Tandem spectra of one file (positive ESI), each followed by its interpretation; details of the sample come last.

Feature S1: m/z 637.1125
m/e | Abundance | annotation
55.0543 | 6 | C4H7+
57.0700 | 13 | C4H9+
59.0492 | 25 | C3H7O+
73.0283 | 5 | C3H5O2+
73.0647 | 7 | C4H9O+
83.0854 | 4 | C6H11+
85.0647 | 4 | 
87.0440 | 12 | C4H7O2+
87.0804 | 4 | C5H11O+
89.0596 | 100 | C4H9O2+
90.0629 | 6 | 
101.0596 | 7 | C5H9O2+
101.0960 | 19 | C6H13O+
103.0752 | 13 | C5H11O2+
117.0908 | 5 | C6H13O2+
129.0907 | 4 | 
131.1065 | 5 | C7H15O2+
133.0857 | 30 | C6H13O3+
145.1221 | 24 | C8H17O2+
147.1013 | 9 | C7H15O3+
177.1118 | 9 | C8H17O4+
189.1481 | 6 | C10H21O3+
191.1274 | 6 | C9H19O4+
Call: Formula only (level 4): ion C17H33O23S+; adduct uncertain. RT 19.6 min.

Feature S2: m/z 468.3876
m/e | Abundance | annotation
57.0700 | 46 | C4H9+
59.0492 | 31 | C3H7O+
69.0698 | 11 | C5H9+
71.0854 | 100 | C5H11+
73.0647 | 5 | C4H9O+
83.0854 | 5 | C6H11+
85.1010 | 65 | C6H13+
87.0439 | 8 | C4H7O2+
87.0803 | 22 | C5H11O+
89.0595 | 83 | 
101.0597 | 4 | 
103.0752 | 31 | C5H11O2+
127.1479 | 12 | C9H19+
131.1065 | 5 | C7H15O2+
133.0856 | 15 | 
145.1220 | 4 | 
147.1013 | 12 | C7H15O3+
171.1739 | 10 | C11H23O+
229.2158 | 6 | C14H29O2+
Call: Ion C24H54NO7+, likely [M+NH4]+ of C24H50O7; structure open. Class: Organooxygen compounds. Confidence 0.94. RT 20.2 min.
Ranked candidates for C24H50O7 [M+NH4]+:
CCCCCCCCOCC(C)OCC(C)OCC(C)OCC(C)OCCOCCO (in silico) (11%)
CCCCC(CC)COCC(C)OCC(C)OCC(C)OCC(C)OCCOCCO (in silico) (3%)
something else (86%)

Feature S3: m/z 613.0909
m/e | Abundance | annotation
55.0543 | 8 | C4H7+
57.0335 | 5 | C3H5O+
57.0699 | 20 | C4H9+
59.0492 | 44 | C3H7O+
67.0154 | 5 | 
73.0282 | 6 | C3H5O2+
73.0647 | 6 | C4H9O+
81.0310 | 8 | 
83.0854 | 4 | C6H11+
85.0647 | 5 | C5H9O+
87.0439 | 11 | C4H7O2+
87.0803 | 7 | C5H11O+
89.0595 | 100 | C4H9O2+
90.0629 | 4 | 
101.0596 | 8 | C5H9O2+
101.0959 | 21 | C6H13O+
103.0752 | 16 | C5H11O2+
107.0701 | 3 | 
117.0908 | 4 | C6H13O2+
129.0907 | 4 | 
131.1064 | 9 | C7H15O2+
133.0857 | 19 | C6H13O3+
145.1220 | 38 | C8H17O2+
147.1012 | 11 | C7H15O3+
177.1117 | 4 | C8H17O4+
189.1480 | 10 | C10H21O3+
191.1273 | 5 | C9H19O4+
203.1638 | 6 | C11H23O3+
Call: Level 4: C18H28O21S | [M+H]+. RT 20.4 min.

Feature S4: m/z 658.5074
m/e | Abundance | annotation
57.0699 | 44 | C4H9+
59.0492 | 30 | 
69.0698 | 5 | C5H9+
71.0854 | 67 | C5H11+
73.0646 | 8 | C4H9O+
83.0854 | 6 | C6H11+
85.1010 | 61 | C6H13+
87.0439 | 11 | C4H7O2+
87.0803 | 11 | 
89.0595 | 100 | C4H9O2+
99.1166 | 7 | C7H15+
101.0595 | 4 | 
101.0960 | 3 | C6H13O+
103.0752 | 20 | C5H11O2+
107.0700 | 3 | C4H11O3+
117.0907 | 6 | C6H13O2+
131.1064 | 8 | C7H15O2+
133.0856 | 27 | C6H13O3+
141.1634 | 6 | 
145.1219 | 6 | 
147.1012 | 7 | C7H15O3+
177.1118 | 5 | C8H17O4+
185.1896 | 5 | C12H25O+
Call: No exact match. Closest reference: Polidocanol, CCCCCCCCCCCCOCCOCCOCCOCCOCCOCCOCCOCCOCCO ([M+NH4]+ 600.4681), shifted by +58.0419 (+C3H6O). So [M+NH4]+ of C33H68O11. The link is tentative. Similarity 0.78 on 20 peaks. RT 20.5 min.

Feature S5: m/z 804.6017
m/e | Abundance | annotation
57.0699 | 40 | C4H9+
59.0492 | 24 | C3H7O+
69.0698 | 4 | C5H9+
71.0854 | 61 | C5H11+
73.0646 | 8 | C4H9O+
83.0853 | 6 | C6H11+
85.1010 | 55 | C6H13+
87.0439 | 11 | C4H7O2+
87.0803 | 8 | C5H11O+
89.0595 | 100 | C4H9O2+
99.1166 | 7 | C7H15+
101.0595 | 4 | C5H9O2+
103.0751 | 16 | C5H11O2+
107.0701 | 3 | 
117.0907 | 6 | C6H13O2+
129.0907 | 3 | 
131.1064 | 7 | C7H15O2+
133.0856 | 24 | C6H13O3+
141.1634 | 6 | C10H21+
145.1220 | 4 | 
147.1012 | 6 | C7H15O3+
177.1116 | 5 | C8H17O4+
185.1895 | 4 | C12H25O+
Call: Ion C40H86NO14+, likely [M+NH4]+ of C40H82O14; structure open. Class: Organooxygen compounds. Confidence 0.93. RT 20.5 min.
Ranked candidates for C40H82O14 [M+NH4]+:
CCCCCCCCCCCCCCOCCOCCOCCOCCOCCOCCOCCOCCOCCOCCOCCOCCOCCO (51%)
something else (49%)

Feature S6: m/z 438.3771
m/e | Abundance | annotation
57.0699 | 69 | C4H9+
59.0492 | 49 | C3H7O+
69.0697 | 8 | C5H9+
71.0854 | 100 | C5H11+
83.0854 | 8 | C6H11+
85.1010 | 89 | C6H13+
87.0440 | 6 | C4H7O2+
87.0802 | 17 | C5H11O+
89.0595 | 61 | 
97.1010 | 5 | C7H13+
99.1167 | 10 | C7H15+
101.0594 | 3 | 
103.0751 | 45 | C5H11O2+
117.0908 | 4 | 
131.1063 | 5 | C7H15O2+
133.0856 | 13 | 
141.1634 | 10 | C10H21+
145.1220 | 3 | 
147.1011 | 6 | C7H15O3+
185.1896 | 6 | C12H25O+
Call: Ion C23H52NO6+, likely [M+NH4]+ of C23H48O6; structure open. Class: Organooxygen compounds. Confidence 0.93. RT 20.7 min.
Ranked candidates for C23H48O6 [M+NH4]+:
CCCCCCCCCCOCC(C)OCC(C)OCC(C)OCCOCCO (in silico) (16%)
something else (84%)

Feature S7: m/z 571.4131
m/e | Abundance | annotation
57.0700 | 41 | C4H9+
58.0734 | 4 | 
59.0492 | 30 | C3H7O+
69.0698 | 4 | 
71.0854 | 54 | C5H11+
72.0888 | 5 | 
73.0283 | 4 | 
73.0647 | 8 | C4H9O+
83.0854 | 4 | C6H11+
85.0647 | 4 | 
85.1011 | 49 | C6H13+
86.1044 | 7 | 
87.0440 | 14 | C4H7O2+
87.0803 | 8 | C5H11O+
89.0596 | 100 | 
90.0630 | 6 | 
99.1167 | 5 | C7H15+
101.0596 | 6 | C5H9O2+
103.0752 | 20 | C5H11O2+
107.0702 | 4 | 
117.0909 | 5 | C6H13O2+
131.1065 | 5 | C7H15O2+
133.0857 | 34 | 
134.0890 | 4 | 
145.1221 | 4 | 
147.1013 | 7 | C7H15O3+
177.1118 | 7 | 
191.1273 | 4 | 
Call: Ion C30H60NaO8+, likely [M+Na]+ of C30H60O8; structure open. Confidence 0.90. RT 20.7 min.
Ranked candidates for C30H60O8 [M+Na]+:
CCCCCCCCCCCCCCCCCC(=O)OCCOCCOCCOCCOCCOCCO (17%)
something else (83%)

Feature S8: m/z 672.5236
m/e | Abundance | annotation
57.0700 | 53 | C4H9+
59.0492 | 34 | C3H7O+
69.0698 | 6 | C5H9+
71.0854 | 78 | C5H11+
73.0647 | 7 | C4H9O+
83.0854 | 7 | C6H11+
85.1010 | 75 | C6H13+
87.0440 | 10 | C4H7O2+
87.0803 | 15 | C5H11O+
89.0596 | 100 | C4H9O2+
99.1167 | 10 | C7H15+
101.0596 | 6 | C5H9O2+
103.0752 | 27 | C5H11O2+
117.0908 | 5 | C6H13O2+
129.0908 | 4 | 
131.1064 | 10 | C7H15O2+
133.0857 | 25 | C6H13O3+
141.1635 | 9 | C10H21+
145.1220 | 4 | 
147.1013 | 9 | C7H15O3+
177.1118 | 4 | 
185.1896 | 6 | C12H25O+
Call: Ion C34H74NO11+, likely [M+NH4]+ of C34H70O11; structure open. Class: Organooxygen compounds. Confidence 0.94. RT 20.7 min.
Ranked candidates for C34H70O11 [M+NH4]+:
CCCCCCCCCCOCC(C)OCC(C)OCC(C)OCC(C)OCCOCCOCCOCCOCCOCCO (in silico) (15%)
something else (85%)

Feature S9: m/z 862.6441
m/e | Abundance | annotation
69.0698 | 5 | C5H9+
71.0854 | 68 | C5H11+
73.0283 | 3 | 
73.0647 | 11 | C4H9O+
83.0854 | 5 | C6H11+
85.0647 | 3 | 
85.1011 | 68 | C6H13+
87.0440 | 15 | C4H7O2+
87.0803 | 9 | C5H11O+
89.0596 | 100 | C4H9O2+
97.1010 | 5 | C7H13+
99.1167 | 10 | C7H15+
101.0596 | 4 | C5H9O2+
103.0752 | 22 | C5H11O2+
117.0908 | 8 | C6H13O2+
129.0908 | 4 | C7H13O2+
131.1065 | 6 | C7H15O2+
133.0857 | 30 | C6H13O3+
147.1013 | 5 | C7H15O3+
155.1791 | 4 | 
177.1119 | 7 | C8H17O4+
Call: Ion C43H92NO15+, likely [M+NH4]+ of C43H88O15; structure open. Confidence 0.91. RT 20.9 min.

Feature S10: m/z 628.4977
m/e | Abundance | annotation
57.0700 | 74 | C4H9+
59.0492 | 37 | C3H7O+
69.0698 | 6 | C5H9+
71.0854 | 82 | C5H11+
73.0647 | 8 | C4H9O+
83.0854 | 5 | C6H11+
85.1010 | 87 | C6H13+
87.0439 | 12 | C4H7O2+
87.0803 | 13 | C5H11O+
89.0595 | 100 | C4H9O2+
97.1010 | 6 | C7H13+
99.1166 | 15 | C7H15+
101.0596 | 5 | C5H9O2+
103.0752 | 29 | C5H11O2+
107.0701 | 3 | 
113.1322 | 4 | 
117.0908 | 8 | C6H13O2+
129.0907 | 3 | 
131.1065 | 7 | C7H15O2+
133.0856 | 33 | C6H13O3+
145.1220 | 4 | 
147.1012 | 9 | C7H15O3+
155.1792 | 5 | C11H23+
177.1117 | 6 | C8H17O4+
199.2052 | 4 | 
Call: Ion C32H70NO10+, likely [M+NH4]+ of C32H66O10; structure open. Class: Organooxygen compounds. Confidence 0.95. RT 20.9 min.
Ranked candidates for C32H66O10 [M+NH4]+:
CCCCCCCCCCOCC(C)OCC(C)OCC(C)OCC(C)OCCOCCOCCOCCOCCO (in silico) (17%)
something else (83%)

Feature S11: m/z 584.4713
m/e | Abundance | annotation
57.0700 | 88 | C4H9+
59.0492 | 43 | C3H7O+
69.0698 | 8 | C5H9+
71.0854 | 98 | C5H11+
73.0647 | 7 | C4H9O+
83.0854 | 5 | C6H11+
85.1011 | 100 | C6H13+
87.0440 | 9 | C4H7O2+
87.0803 | 17 | C5H11O+
89.0596 | 92 | C4H9O2+
97.1010 | 7 | C7H13+
99.1167 | 21 | C7H15+
101.0596 | 5 | C5H9O2+
103.0752 | 29 | C5H11O2+
113.1322 | 5 | C8H17+
117.0908 | 9 | C6H13O2+
131.1065 | 5 | C7H15O2+
133.0857 | 33 | C6H13O3+
141.1635 | 3 | 
147.1014 | 9 | C7H15O3+
155.1792 | 7 | C11H23+
177.1118 | 8 | C8H17O4+
191.1272 | 3 | 
199.2053 | 4 | C13H27O+
Call: Ion C30H66NO9+, likely [M+NH4]+ of C30H62O9; structure open. Class: Organooxygen compounds. Confidence 0.93. RT 21.0 min.
Ranked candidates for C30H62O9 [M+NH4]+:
CCCCCCCCCCOCC(C)OCC(C)OCC(C)OCC(C)OCCOCCOCCOCCO (in silico) (22%)
something else (78%)

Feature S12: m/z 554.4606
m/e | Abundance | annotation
57.0337 | 4 | 
57.0700 | 77 | C4H9+
59.0492 | 49 | C3H7O+
69.0698 | 9 | C5H9+
71.0854 | 100 | C5H11+
73.0646 | 5 | C4H9O+
83.0854 | 8 | C6H11+
85.1011 | 91 | C6H13+
87.0440 | 8 | C4H7O2+
87.0803 | 21 | C5H11O+
89.0596 | 70 | 
97.1011 | 7 | C7H13+
99.1167 | 16 | C7H15+
101.0596 | 6 | C5H9O2+
103.0752 | 45 | C5H11O2+
113.1324 | 4 | C8H17+
117.0908 | 9 | C6H13O2+
131.1065 | 7 | C7H15O2+
133.0857 | 10 | 
141.1636 | 8 | C10H21+
147.1012 | 7 | C7H15O3+
155.1792 | 5 | C11H23+
161.1169 | 4 | C8H17O3+
177.1116 | 6 | 
185.1901 | 5 | C12H25O+
243.2312 | 4 | C15H31O2+
Call: Ion C29H64NO8+, likely [M+NH4]+ of C29H60O8; structure open. Class: Organooxygen compounds. Confidence 0.98. RT 21.1 min.
Ranked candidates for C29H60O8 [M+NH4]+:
CCCCCCCCCCCCOCC(C)OCC(C)OCC(C)OCCOCCOCCOCCO (24%)
CCCCCCCCCCCCCOCC(C)OCC(C)OCCOCCOCCOCCOCCO (8%)
CCCCCCCCCCCCCCOCC(C)OCCOCCOCCOCCOCCOCCO (6%)
CCCCCCCCCCCCCCCOCCOCCOCCOCCOCCOCCOCCO (6%)
CCCCCCCCCCCOCC(C)OCC(C)OCC(C)OCC(C)OCCOCCOCCO (in silico) (4%)
something else (52%)

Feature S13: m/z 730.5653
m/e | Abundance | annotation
57.0700 | 85 | C4H9+
59.0492 | 33 | C3H7O+
69.0698 | 6 | C5H9+
71.0854 | 88 | C5H11+
73.0646 | 17 | C4H9O+
83.0853 | 5 | C6H11+
85.0647 | 4 | 
85.1010 | 79 | C6H13+
87.0439 | 14 | C4H7O2+
87.0803 | 12 | C5H11O+
89.0595 | 100 | C4H9O2+
97.1010 | 7 | C7H13+
99.1167 | 17 | C7H15+
101.0596 | 4 | 
103.0752 | 23 | C5H11O2+
111.1167 | 3 | 
113.1322 | 7 | C8H17+
117.0908 | 16 | C6H13O2+
129.0907 | 4 | 
131.0701 | 3 | 
131.1064 | 5 | C7H15O2+
133.0856 | 33 | C6H13O3+
147.1013 | 5 | C7H15O3+
155.1790 | 4 | C11H23+
177.1117 | 8 | C8H17O4+
Call: Ion C37H80NO12+, likely [M+NH4]+ of C37H76O12; structure open. Class: Organooxygen compounds. Confidence 0.98. RT 21.1 min.
Ranked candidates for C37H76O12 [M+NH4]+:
CCCCCCCCCCCCOCC(C)OCC(C)OCC(C)OCCOCCOCCOCCOCCOCCOCCOCCO (in silico) (12%)
CCCCCCCCCCCCCCCOCCOCCOCCOCCOCCOCCOCCOCCOCCOCCOCCO (6%)
something else (82%)

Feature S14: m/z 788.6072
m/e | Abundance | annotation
57.0699 | 80 | C4H9+
59.0492 | 26 | C3H7O+
69.0698 | 6 | C5H9+
71.0854 | 81 | C5H11+
73.0646 | 22 | C4H9O+
83.0853 | 5 | C6H11+
85.0647 | 3 | 
85.1010 | 64 | C6H13+
87.0439 | 16 | C4H7O2+
87.0803 | 7 | C5H11O+
89.0595 | 100 | C4H9O2+
97.1010 | 8 | C7H13+
99.1166 | 11 | C7H15+
103.0752 | 14 | C5H11O2+
111.1166 | 4 | C8H15+
113.1322 | 6 | C8H17+
117.0907 | 20 | C6H13O2+
129.0907 | 4 | 
131.1064 | 4 | 
133.0856 | 28 | C6H13O3+
177.1117 | 9 | C8H17O4+
Call: Ion C40H86NO13+, likely [M+NH4]+ of C40H82O13; structure open. Class: Organooxygen compounds. Confidence 0.94. RT 21.4 min.
Ranked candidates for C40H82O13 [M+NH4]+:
CCCCCCCCCCCCOCC(C)OCC(C)OCC(C)OCC(C)OCCOCCOCCOCCOCCOCCOCCOCCO (in silico) (17%)
CCCCCCCCCCCCCCCCOCCOCCOCCOCCOCCOCCOCCOCCOCCOCCOCCOCCO (3%)
something else (80%)

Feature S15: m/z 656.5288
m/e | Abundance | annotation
57.0700 | 92 | C4H9+
59.0492 | 46 | C3H7O+
69.0698 | 7 | C5H9+
71.0854 | 100 | C5H11+
73.0647 | 11 | C4H9O+
83.0854 | 5 | C6H11+
85.1011 | 95 | C6H13+
87.0439 | 12 | C4H7O2+
87.0803 | 16 | C5H11O+
89.0596 | 83 | 
97.1011 | 10 | C7H13+
99.1167 | 20 | C7H15+
101.0595 | 4 | 
103.0752 | 28 | C5H11O2+
111.1166 | 5 | C8H15+
113.1322 | 8 | C8H17+
117.0908 | 17 | C6H13O2+
127.1480 | 3 | 
129.0908 | 3 | 
131.1064 | 8 | C7H15O2+
133.0857 | 24 | 
147.1013 | 7 | C7H15O3+
155.1790 | 5 | C11H23+
169.1948 | 6 | C12H25+
177.1119 | 6 | 
Call: Ion C34H74NO10+, likely [M+NH4]+ of C34H70O10; structure open. Class: Organooxygen compounds. Confidence 0.99. RT 21.4 min.
Ranked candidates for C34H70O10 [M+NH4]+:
CCCCCCCCCCCCOCC(C)OCC(C)OCC(C)OCC(C)OCCOCCOCCOCCOCCO (26%)
CCCCCCCCCCCCCOCC(C)OCC(C)OCC(C)OCCOCCOCCOCCOCCOCCO (6%)
something else (68%)

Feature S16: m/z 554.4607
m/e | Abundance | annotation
57.0699 | 100 | C4H9+
59.0492 | 34 | 
69.0697 | 4 | C5H9+
71.0854 | 97 | C5H11+
73.0647 | 7 | C4H9O+
83.0854 | 4 | C6H11+
85.1010 | 90 | C6H13+
87.0439 | 9 | C4H7O2+
87.0802 | 6 | C5H11O+
89.0596 | 88 | 
97.1010 | 5 | C7H13+
99.1167 | 18 | C7H15+
103.0752 | 20 | 
107.0701 | 3 | C4H11O3+
111.1166 | 4 | C8H15+
113.1322 | 9 | C8H17+
117.0907 | 12 | C6H13O2+
131.1064 | 7 | C7H15O2+
133.0857 | 29 | 
147.1014 | 5 | 
177.1119 | 7 | 
207.1979 | 3 | 
Call: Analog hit: Polidocanol | CCCCCCCCCCCCOCCOCCOCCOCCOCCOCCOCCOCCOCCO | [M+NH4]+ | delta -46.0055 | -CH2O2. That gives C29H60O8 ([M+NH4]+). Treat the relationship as a lead only. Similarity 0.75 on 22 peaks. RT 21.5 min.

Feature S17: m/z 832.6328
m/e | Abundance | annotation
59.0492 | 14 | C3H7O+
69.0698 | 7 | C5H9+
71.0854 | 69 | C5H11+
73.0283 | 3 | 
73.0647 | 24 | C4H9O+
83.0854 | 5 | C6H11+
85.1011 | 46 | C6H13+
87.0440 | 20 | C4H7O2+
89.0596 | 100 | C4H9O2+
97.1010 | 6 | C7H13+
99.1167 | 7 | C7H15+
103.0752 | 3 | 
111.1167 | 4 | C8H15+
113.1323 | 4 | C8H17+
117.0908 | 22 | C6H13O2+
127.1479 | 3 | 
129.0908 | 3 | 
133.0857 | 29 | C6H13O3+
177.1118 | 9 | C8H17O4+
Call: Ion C42H90NO14+, likely [M+NH4]+ of C42H86O14; structure open. Class: Organooxygen compounds. Confidence 0.93. RT 21.5 min.
Ranked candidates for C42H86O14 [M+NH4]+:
CCCCCCCCCCCCCCCCOCCOCCOCCOCCOCCOCCOCCOCCOCCOCCOCCOCCOCCO (51%)
something else (49%)

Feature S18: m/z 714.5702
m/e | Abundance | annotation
57.0336 | 4 | 
57.0699 | 96 | C4H9+
59.0492 | 53 | C3H7O+
69.0698 | 8 | C5H9+
71.0854 | 100 | C5H11+
73.0646 | 11 | C4H9O+
83.0854 | 6 | C6H11+
85.1010 | 97 | C6H13+
87.0439 | 14 | C4H7O2+
87.0803 | 14 | C5H11O+
89.0595 | 99 | 
97.1010 | 9 | C7H13+
99.1167 | 20 | C7H15+
101.0596 | 5 | C5H9O2+
103.0752 | 32 | C5H11O2+
111.1166 | 4 | C8H15+
113.1323 | 9 | C8H17+
117.0908 | 17 | C6H13O2+
129.0907 | 4 | 
131.0699 | 3 | 
131.1064 | 10 | C7H15O2+
133.0856 | 31 | 
145.1222 | 4 | 
147.1012 | 7 | C7H15O3+
155.1792 | 7 | C11H23+
169.1949 | 8 | C12H25+
177.1116 | 7 | 
206.9607 | 4 | 
Call: Ion C37H80NO11+, likely [M+NH4]+ of C37H76O11; structure open. Class: Organooxygen compounds. Confidence 0.95. RT 21.6 min.

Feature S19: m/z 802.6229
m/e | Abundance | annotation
57.0700 | 87 | C4H9+
59.0492 | 36 | C3H7O+
69.0698 | 7 | C5H9+
71.0854 | 86 | C5H11+
73.0647 | 21 | C4H9O+
83.0854 | 5 | C6H11+
85.0647 | 3 | 
85.1010 | 70 | C6H13+
87.0439 | 17 | C4H7O2+
87.0803 | 8 | C5H11O+
89.0595 | 100 | C4H9O2+
97.1010 | 9 | C7H13+
99.1167 | 13 | C7H15+
103.0752 | 16 | C5H11O2+
111.1166 | 4 | 
113.1322 | 7 | C8H17+
117.0908 | 24 | C6H13O2+
129.0908 | 3 | 
131.1065 | 5 | C7H15O2+
133.0857 | 28 | C6H13O3+
147.1013 | 3 | 
169.1949 | 4 | 
177.1118 | 9 | C8H17O4+
Call: Ion C41H88NO13+, likely [M+NH4]+ of C41H84O13; structure open. Confidence 0.93. RT 21.6 min.
Ranked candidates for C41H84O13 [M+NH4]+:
CCCCCCCCCCCCOCC(C)OCC(C)OCC(C)OCC(C)OCC(C)OCCOCCOCCOCCOCCOCCOCCO (in silico) (14%)
something else (86%)

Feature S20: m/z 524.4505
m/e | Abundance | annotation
57.0700 | 70 | C4H9+
59.0492 | 32 | C3H7O+
69.0697 | 6 | C5H9+
71.0854 | 77 | C5H11+
73.0647 | 7 | C4H9O+
83.0853 | 5 | C6H11+
85.1011 | 59 | C6H13+
87.0439 | 11 | C4H7O2+
87.0803 | 7 | C5H11O+
89.0596 | 100 | 
97.1010 | 6 | C7H13+
99.1166 | 11 | C7H15+
103.0750 | 7 | C5H11O2+
111.1167 | 4 | C8H15+
113.1321 | 10 | C8H17+
117.0909 | 9 | C6H13O2+
127.1477 | 4 | C9H19+
131.1066 | 8 | C7H15O2+
133.0856 | 25 | 
147.1013 | 5 | C7H15O3+
183.2103 | 10 | C13H27+
191.1269 | 4 | C9H19O4+
240.0269 | 4 | 
Call: Ion C28H62NO7+, likely [M+NH4]+ of C28H58O7; structure open. Class: Organooxygen compounds. Confidence 0.92. RT 21.8 min.
Ranked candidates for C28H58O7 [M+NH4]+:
CCCCCCCCCCCCCCCCOCCOCCOCCOCCOCCOCCO (49%)
something else (51%)

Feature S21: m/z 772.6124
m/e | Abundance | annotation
57.0336 | 4 | 
57.0699 | 92 | C4H9+
59.0492 | 45 | C3H7O+
69.0697 | 9 | C5H9+
71.0854 | 100 | C5H11+
73.0646 | 16 | C4H9O+
83.0854 | 6 | C6H11+
85.1010 | 81 | C6H13+
87.0439 | 16 | C4H7O2+
87.0802 | 11 | C5H11O+
89.0595 | 99 | C4H9O2+
97.1010 | 9 | C7H13+
99.1166 | 17 | C7H15+
101.0595 | 4 | C5H9O2+
103.0751 | 15 | C5H11O2+
111.1166 | 6 | C8H15+
113.1323 | 10 | C8H17+
117.0908 | 22 | C6H13O2+
127.1478 | 5 | C9H19+
129.0908 | 4 | 
131.1064 | 6 | C7H15O2+
133.0856 | 30 | C6H13O3+
147.1012 | 3 | 
169.1945 | 5 | C12H25+
177.1116 | 10 | C8H17O4+
Call: Ion C40H86NO12+, likely [M+NH4]+ of C40H82O12; structure open. Class: Organooxygen compounds. Confidence 0.92. RT 21.8 min.
Ranked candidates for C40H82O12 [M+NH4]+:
CCCCCCCCCCCCCCCCCCOCCOCCOCCOCCOCCOCCOCCOCCOCCOCCOCCO (56%)
something else (44%)

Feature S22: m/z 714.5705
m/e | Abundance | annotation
57.0699 | 67 | C4H9+
59.0492 | 16 | C3H7O+
69.0698 | 7 | C5H9+
71.0854 | 76 | C5H11+
73.0646 | 20 | C4H9O+
83.0854 | 6 | C6H11+
85.1010 | 56 | C6H13+
87.0439 | 16 | C4H7O2+
87.0803 | 3 | 
89.0595 | 100 | 
97.1010 | 8 | C7H13+
99.1166 | 10 | C7H15+
111.1166 | 5 | C8H15+
113.1322 | 6 | C8H17+
117.0908 | 22 | C6H13O2+
127.1478 | 4 | C9H19+
131.1063 | 4 | 
133.0856 | 25 | 
177.1117 | 11 | 
183.2104 | 3 | 
Call: Ion C37H80NO11+, likely [M+NH4]+ of C37H76O11; structure open. Confidence 0.95. RT 21.9 min.

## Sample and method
MS platform: Q Exactive HF
Run details: extract: solid-phase extraction (HLB disk), acetonitrile/water 10:90; material: river surface water; setting: river, Luxembourg monitoring; method: LC-HRMS Q Exactive HF, positive mode
Study: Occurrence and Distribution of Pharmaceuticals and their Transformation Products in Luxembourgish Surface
